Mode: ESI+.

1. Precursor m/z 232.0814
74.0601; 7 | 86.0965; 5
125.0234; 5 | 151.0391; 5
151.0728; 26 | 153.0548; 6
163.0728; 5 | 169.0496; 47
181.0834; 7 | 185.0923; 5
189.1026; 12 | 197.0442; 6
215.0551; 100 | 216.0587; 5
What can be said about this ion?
Likely formula C9H10O6 ([M+NH4]+, ion C9H14NO6+). It comes off at 0.5 min.

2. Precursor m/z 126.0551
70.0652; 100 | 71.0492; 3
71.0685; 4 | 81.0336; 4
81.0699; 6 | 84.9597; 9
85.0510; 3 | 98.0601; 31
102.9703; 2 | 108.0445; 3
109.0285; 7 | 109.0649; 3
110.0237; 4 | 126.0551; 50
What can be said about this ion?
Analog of 4-Methylcatechol (Cc1ccc(O)c(O)c1); mass difference +0.9952, +N -CH. Ion C6H8NO2+, neutral C6H7NO2. The scaffold is a hypothesis. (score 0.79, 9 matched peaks). It comes off at 0.5 min.

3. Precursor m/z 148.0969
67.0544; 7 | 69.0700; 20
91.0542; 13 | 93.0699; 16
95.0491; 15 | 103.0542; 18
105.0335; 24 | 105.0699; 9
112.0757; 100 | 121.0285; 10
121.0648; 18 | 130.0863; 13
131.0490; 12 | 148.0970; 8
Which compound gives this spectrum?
Composition C6H14NO3+; not identified further. It comes off at 0.5 min.

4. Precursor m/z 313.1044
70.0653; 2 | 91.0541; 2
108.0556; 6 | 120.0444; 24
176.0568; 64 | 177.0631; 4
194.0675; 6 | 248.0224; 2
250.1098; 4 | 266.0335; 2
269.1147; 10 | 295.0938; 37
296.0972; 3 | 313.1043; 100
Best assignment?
Putatively Pteroic acid (C14H12N6O3, [M+H]+): Nc1nc(=O)c2nc(CNc3ccc(C(=O)O)cc3)cnc2[nH]1. (Organoheterocyclic compounds / Pteridines and derivatives). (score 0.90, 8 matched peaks). It comes off at 2.4 min.

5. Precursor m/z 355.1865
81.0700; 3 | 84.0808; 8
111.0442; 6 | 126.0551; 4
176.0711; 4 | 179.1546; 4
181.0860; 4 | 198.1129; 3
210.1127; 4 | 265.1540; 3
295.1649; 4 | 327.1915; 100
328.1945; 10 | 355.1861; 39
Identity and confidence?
Composition C17H27N2O6+; not identified further. It comes off at 2.4 min.

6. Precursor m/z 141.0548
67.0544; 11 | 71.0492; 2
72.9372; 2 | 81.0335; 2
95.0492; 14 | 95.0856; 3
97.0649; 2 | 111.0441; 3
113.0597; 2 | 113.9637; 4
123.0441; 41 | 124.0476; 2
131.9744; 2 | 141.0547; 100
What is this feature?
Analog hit: 3,4-dihydroxyphenylglycol | OCC(O)c1ccc(O)c(O)c1 | [M+H-H2O]+ | delta -12.0000 | -C. That gives C7H9O3+. The link is tentative. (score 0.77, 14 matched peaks). It comes off at 0.6 min.

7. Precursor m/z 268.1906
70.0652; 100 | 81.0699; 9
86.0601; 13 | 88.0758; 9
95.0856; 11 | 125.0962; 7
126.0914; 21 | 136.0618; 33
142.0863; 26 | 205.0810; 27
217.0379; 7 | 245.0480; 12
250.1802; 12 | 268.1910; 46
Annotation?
Composition C15H26NO3+; not identified further. It comes off at 1.5 min.

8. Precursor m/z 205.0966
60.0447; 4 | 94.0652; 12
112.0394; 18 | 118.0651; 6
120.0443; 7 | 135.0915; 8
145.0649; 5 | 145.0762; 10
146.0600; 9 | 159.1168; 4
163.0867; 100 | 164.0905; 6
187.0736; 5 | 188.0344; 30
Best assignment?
Composition C11H13N2O2+; not identified further. It comes off at 0.6 min.

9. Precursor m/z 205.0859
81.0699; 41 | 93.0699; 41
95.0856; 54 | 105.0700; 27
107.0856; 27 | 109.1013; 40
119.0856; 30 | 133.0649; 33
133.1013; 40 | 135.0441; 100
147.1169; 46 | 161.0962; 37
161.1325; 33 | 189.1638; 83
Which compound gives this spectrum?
Composition C12H13O3+; not identified further. It comes off at 0.1 min.

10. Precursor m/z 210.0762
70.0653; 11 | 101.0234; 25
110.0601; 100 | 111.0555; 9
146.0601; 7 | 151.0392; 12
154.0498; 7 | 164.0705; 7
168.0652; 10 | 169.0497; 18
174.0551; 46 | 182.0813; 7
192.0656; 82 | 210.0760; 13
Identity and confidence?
Likely formula C10H11NO4 ([M+H]+, ion C10H12NO4+). It comes off at 1.8 min.
Ranked candidates for C10H11NO4 [M+H]+: 4-(2-hydroxyanilino)-4-oxobutanoic acid, O=C(O)CCC(=O)Nc1ccccc1O 0.38; 4-(2-amino-5-hydroxyphenyl)-4-oxobutanoic acid, Nc1ccc(O)cc1C(=O)CCC(=O)O 0.06; something else 0.56

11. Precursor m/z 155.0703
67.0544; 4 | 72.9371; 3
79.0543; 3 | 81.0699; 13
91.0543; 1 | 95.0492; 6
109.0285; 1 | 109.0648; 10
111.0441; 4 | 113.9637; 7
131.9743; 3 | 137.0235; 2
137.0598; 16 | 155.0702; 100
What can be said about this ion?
Likely formula C8H10O3 ([M+H]+, ion C8H11O3+). It comes off at 1.3 min.

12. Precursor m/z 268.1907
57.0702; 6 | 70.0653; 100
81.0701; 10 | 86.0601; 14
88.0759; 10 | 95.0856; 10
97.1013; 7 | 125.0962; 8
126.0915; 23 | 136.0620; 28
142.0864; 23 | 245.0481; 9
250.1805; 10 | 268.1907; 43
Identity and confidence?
Composition C15H26NO3+; not identified further. It comes off at 2.0 min.

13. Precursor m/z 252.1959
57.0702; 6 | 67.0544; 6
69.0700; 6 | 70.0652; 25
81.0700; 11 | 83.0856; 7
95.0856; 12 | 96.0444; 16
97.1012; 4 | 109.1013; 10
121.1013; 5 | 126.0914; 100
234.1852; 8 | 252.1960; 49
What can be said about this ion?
Composition C15H26NO2+; not identified further. It comes off at 0.1 min.

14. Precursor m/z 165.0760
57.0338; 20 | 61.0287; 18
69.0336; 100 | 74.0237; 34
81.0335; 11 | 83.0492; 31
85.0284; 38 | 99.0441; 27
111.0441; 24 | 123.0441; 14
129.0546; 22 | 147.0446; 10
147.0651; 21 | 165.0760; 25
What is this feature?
Composition C6H13O5+; not identified further. It comes off at 0.3 min.
Ranked candidates: Mannitol, OCC(O)C(O)C(O)C(O)CO as [M+H-H2O]+ 0.09; 1,5-anhydro-glucitol, OCC1OCC(O)C(O)C1O as [M+H]+ 0.09; 2-[(1R)-1,2-dihydroxyethyl]oxolane-3,4-diol, OCC(O)C1OCC(O)C1O as [M+H]+ 0.07; 3,4,5-trihydroxy-2-(hydroxymethyl)pentanal, O=CC(CO)C(O)C(O)CO as [M+H]+ 0.05; something else 0.70

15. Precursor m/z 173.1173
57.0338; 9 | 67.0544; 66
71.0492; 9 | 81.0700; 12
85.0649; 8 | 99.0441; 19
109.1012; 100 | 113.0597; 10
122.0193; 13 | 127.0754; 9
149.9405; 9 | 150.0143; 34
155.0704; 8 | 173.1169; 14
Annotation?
Likely formula C9H16O3 ([M+H]+, ion C9H17O3+). It comes off at 1.7 min.

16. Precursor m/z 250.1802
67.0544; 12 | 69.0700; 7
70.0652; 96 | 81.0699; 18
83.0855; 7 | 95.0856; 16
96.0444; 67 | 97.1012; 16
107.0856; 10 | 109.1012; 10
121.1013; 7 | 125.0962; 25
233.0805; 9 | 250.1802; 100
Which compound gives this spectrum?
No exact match. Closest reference: *N1C=CCC1 with * = one 11:1;O3 acyl chain ([M+H-H2O]+ 266.1751), shifted by -15.9949 (-O). Ion formula C15H24NO2+. The link is tentative. It comes off at 0.1 min.

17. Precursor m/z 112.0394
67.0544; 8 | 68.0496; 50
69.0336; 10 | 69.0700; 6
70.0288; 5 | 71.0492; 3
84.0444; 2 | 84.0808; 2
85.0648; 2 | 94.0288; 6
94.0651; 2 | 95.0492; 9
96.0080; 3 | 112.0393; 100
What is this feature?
Likely formula C5H5NO2 ([M+H]+, ion C5H6NO2+). It comes off at 0.4 min.
Ranked candidates for C5H5NO2 [M+H]+: OC(O)=C1C=CN=C1 (in silico) 0.07; Pyrrole-2-carboxylic acid, O=C(O)c1ccc[nH]1 0.05; 6-methylidene-3H-1,3-oxazin-2-one, C=C1C=CNC(=O)O1 0.03; 2H-oxazepin-7-one, O=C1C=CC=CNO1 0.03; something else 0.82

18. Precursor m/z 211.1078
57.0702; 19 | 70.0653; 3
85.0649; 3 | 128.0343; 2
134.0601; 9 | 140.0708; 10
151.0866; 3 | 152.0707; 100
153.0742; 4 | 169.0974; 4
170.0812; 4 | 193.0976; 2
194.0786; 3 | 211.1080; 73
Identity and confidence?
Composition C10H15N2O3+; not identified further. It comes off at 0.5 min.
Ranked candidates for C10H14N2O3 [M+H]+: CC(=O)NCc1c(CO)cnc(C)c1O 0.14; CC(=O)NCc1c(O)c(=O)cc(C)n1C 0.05; something else 0.81

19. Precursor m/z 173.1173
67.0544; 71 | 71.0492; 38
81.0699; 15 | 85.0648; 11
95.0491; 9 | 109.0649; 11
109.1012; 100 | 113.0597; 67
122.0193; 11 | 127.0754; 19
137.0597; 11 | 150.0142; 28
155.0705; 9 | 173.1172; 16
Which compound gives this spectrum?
Composition C9H17O3+; not identified further. It comes off at 1.2 min.

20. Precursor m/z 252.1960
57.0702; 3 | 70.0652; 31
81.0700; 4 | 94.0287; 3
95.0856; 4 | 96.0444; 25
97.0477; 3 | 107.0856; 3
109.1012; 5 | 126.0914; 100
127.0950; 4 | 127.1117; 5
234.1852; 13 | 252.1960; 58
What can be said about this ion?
Composition C15H26NO2+; not identified further. It comes off at 2.0 min.

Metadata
Organism or sample type: Alternaria
Instrument: Q Exactive
This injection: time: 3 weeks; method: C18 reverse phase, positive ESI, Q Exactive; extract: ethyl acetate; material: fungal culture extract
Project: Chemical and Genetic Fungal Diversity
Tags: LCMS, ALTERNARIA
